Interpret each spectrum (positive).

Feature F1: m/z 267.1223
123.081 250
129.070 408 C10H9+ (loss of C4H10O5)
131.087 449 C10H11+ (loss of C4H8O5)
141.071 348 C11H9+ (loss of C3H10O5)
144.059 442
157.066 316
159.081 999 C11H11O+ (loss of C3H8O4)
161.097 251 C11H13O+ (loss of C3H6O4)
171.082 381 C12H11O+ (loss of C2H8O4)
175.076 275 C11H11O2+ (loss of C3H8O3)
187.077 459 C12H11O2+ (loss of C2H8O3)
203.072 319 C12H11O3+ (loss of C2H8O2)
204.080 590
249.113 552 C14H17O4+ (loss of H2O)
Identity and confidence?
Ion C14H19O5+; neutral C14H18O5, RDBE 6; structure open. Observed at 3.8 min.

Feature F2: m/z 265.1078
141.070 66 C11H9+ (loss of C3H8O5)
143.050 171 C10H7O+ (loss of C4H10O4)
147.045 136 C9H7O2+ (loss of C5H10O3)
155.087 107 C12H11+ (loss of C2H6O5)
161.061 274 C10H9O2+ (loss of C4H8O3)
163.076 80 C10H11O2+ (loss of C4H6O3)
177.092 79 C11H13O2+ (loss of C3H4O3)
183.081 102 C13H11O+ (loss of CH6O4)
187.076 999 C12H11O2+ (loss of C2H6O3)
188.080 142
189.055 694 C11H9O3+ (loss of C3H8O2)
201.093 329 C13H13O2+ (loss of CH2O2 + H2O)
211.078 113
229.086 82 C14H13O3+ (loss of 2 H2O)
Identity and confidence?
Ion formula C14H17O5+; adduct and structure open. Confidence 1.00. Observed at 3.5 min.

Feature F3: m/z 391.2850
107.086 156 C8H11+
133.100 200 C10H13+
135.116 205 C10H15+
145.102 241 C11H13+
147.116 307 C11H15+
159.117 315 C12H15+
161.132 347 C12H17+
185.133 162 C14H17+
199.147 185 C15H19+ (loss of C9H20O4)
227.180 195 C17H23+ (loss of C7H16O4)
309.261 238
337.255 202 C24H33O+ (loss of 3 H2O)
355.263 999 C24H35O2+ (loss of 2 H2O)
356.267 324
Annotation?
cholic acid, CC(CCC(=O)O)C1CCC2C3C(O)CC4CC(O)CCC4(C)C3CC(O)C12C or a close isomer (C24H40O5, [M+H-H2O]+). Class: Steroids and steroid derivatives. Confidence 0.95. Observed at 5.2 min.
Candidates, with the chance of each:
- 0.16 3alpha,12alpha-Dihydroxy-5beta-chol-8-en-24-oic Acid, CC(CCC(=O)O)C1CCC2C3=C(CC(O)C21C)C1(C)CCC(O)CC1CC3 as [M+H]+
- 0.10 cholic acid, CC(CCC(=O)O)C1CCC2C3C(O)CC4CC(O)CCC4(C)C3CC(O)C12C as [M+H-H2O]+
- 0.03 avicholic acid, CC(CCC(=O)O)C1C(O)CC2C3C(O)CC4CC(O)CCC4(C)C3CCC21C as [M+H-H2O]+
- 0.71 none of these

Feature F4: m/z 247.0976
115.054 69 C9H7+ (loss of C5H8O4)
131.086 71 C10H11+ (loss of C4H4O4)
141.071 190 C11H9+ (loss of C3H6O4)
147.044 77 C9H7O2+ (loss of C5H8O2)
155.085 150 C12H11+ (loss of C2H4O4)
161.061 99 C10H9O2+ (loss of C4H6O2)
163.038 82 C9H7O3+ (loss of C5H8O)
169.065 102 C12H9O+ (loss of C2H6O3)
183.082 86
186.069 86
187.076 999 C12H11O2+ (loss of C2H4O2)
188.080 113
189.056 119 C11H9O3+ (loss of C3H6O)
201.092 253 C13H13O2+ (loss of CH2O2)
What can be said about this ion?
Ion formula C14H15O4+; adduct and structure open. Confidence 0.97. Observed at 3.5 min.

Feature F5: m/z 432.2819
84.044 158
84.080 139
86.099 188
89.060 581 C4H9O2+
120.081 263
130.065 124
131.071 143 C6H11O3+
133.087 999 C6H13O3+
142.089 144
177.111 284 C8H17O4+
201.124 122
217.076 123
249.120 117
415.258 192
Which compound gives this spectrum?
Ion formula C18H42NO10+; adduct and structure open. This ion alone may not settle the call. Confidence 0.95. Observed at 3.5 min.

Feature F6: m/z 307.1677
124.077 91
126.093 171 C7H12NO+ (loss of C9H11NO3)
136.077 809 C8H10NO+ (loss of C8H13NO3)
137.080 64
138.093 388
152.070 78 C8H10NO2+ (loss of C8H13NO2)
164.072 999 C9H10NO2+ (loss of C7H13NO2)
165.076 68
166.085 127 C9H12NO2+ (loss of C7H11NO2)
174.067 66
180.105 59
247.078 72
291.175 79
305.159 98
Identity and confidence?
Ion formula C16H23N2O4+; adduct and structure open. Confidence 0.99. Observed at 3.9 min.

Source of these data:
Organism or sample type: Homo sapiens
MS platform: maXis
Method: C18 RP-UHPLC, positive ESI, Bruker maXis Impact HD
Material: feces (swab extract)
Extract: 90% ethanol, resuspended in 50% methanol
Study: feeding study
Accession: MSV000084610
